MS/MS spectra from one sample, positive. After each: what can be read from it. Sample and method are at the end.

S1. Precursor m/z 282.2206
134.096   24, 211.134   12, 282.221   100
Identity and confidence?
Composition C20H28N+; not identified further. Observed at 7.6 min.

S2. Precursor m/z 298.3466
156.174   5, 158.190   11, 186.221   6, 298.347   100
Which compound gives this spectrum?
Assigned ions: 186.221 C12H28N+, 158.190 C10H24N+. Composition C20H44N+; not identified further. Observed at 5.9 min.

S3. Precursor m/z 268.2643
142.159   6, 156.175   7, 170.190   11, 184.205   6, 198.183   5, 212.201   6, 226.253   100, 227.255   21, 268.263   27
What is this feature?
Assigned ions: 226.253 C15H32N+, 170.190 C11H24N+. Composition C17H34NO+; not identified further. Observed at 6.9 min.
Possible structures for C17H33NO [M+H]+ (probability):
- 10% CCCCC=CCCCCCCCCCNC(C)=O (in silico)
- 90% something else

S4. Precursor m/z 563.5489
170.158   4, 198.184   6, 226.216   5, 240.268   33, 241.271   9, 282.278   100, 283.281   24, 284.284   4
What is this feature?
Fragment formulas: 282.278 C18H36NO+, 240.268 C16H34N+, 226.216 C14H28NO+, 198.184 C12H24NO+. Composition C36H71N2O2+; not identified further. Observed at 7.3 min.

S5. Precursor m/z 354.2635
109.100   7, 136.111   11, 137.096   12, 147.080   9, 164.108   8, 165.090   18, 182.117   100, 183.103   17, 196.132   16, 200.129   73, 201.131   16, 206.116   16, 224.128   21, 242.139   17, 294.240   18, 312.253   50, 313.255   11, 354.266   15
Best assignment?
Composition C20H36NO4+; not identified further. Observed at 5.9 min.

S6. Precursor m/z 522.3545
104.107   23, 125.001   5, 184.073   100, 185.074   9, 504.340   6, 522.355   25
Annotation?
lysophosphatidylcholine; LPC 18:1; C26H52NO7P; [M+H]+. The chain is known only by its carbons and double bonds. Observed at 6.0 min.

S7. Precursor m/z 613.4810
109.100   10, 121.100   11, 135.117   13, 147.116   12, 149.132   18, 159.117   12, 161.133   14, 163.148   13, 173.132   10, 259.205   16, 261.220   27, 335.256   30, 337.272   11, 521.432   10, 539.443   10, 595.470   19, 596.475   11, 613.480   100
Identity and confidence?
Assigned ions: 335.256 C21H35O3+, 261.220 C18H29O+. Likely formula C39H64O5 ([M+H]+, ion C39H65O5+). Observed at 8.8 min.

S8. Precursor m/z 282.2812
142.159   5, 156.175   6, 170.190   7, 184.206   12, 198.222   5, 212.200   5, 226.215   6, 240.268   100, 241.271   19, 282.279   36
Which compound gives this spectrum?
Fragments: 240.268 C16H34N+, 184.206 C12H26N+. Composition C18H36NO+; not identified further. Observed at 7.3 min.
Possible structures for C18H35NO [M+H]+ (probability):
- 16% CCCCCCC=CCCCCCCCCNC(C)=O (in silico)
- 84% something else

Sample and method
Organism: Capsicum annuum
MS platform: maXis
Material: dry fruit
Method: maXis QTOF, C18, positive mode
Data set: 3D Nightshade MaXis
Keywords: Plant, Metabolomics, Untargeted Metabolomics, Nightshade
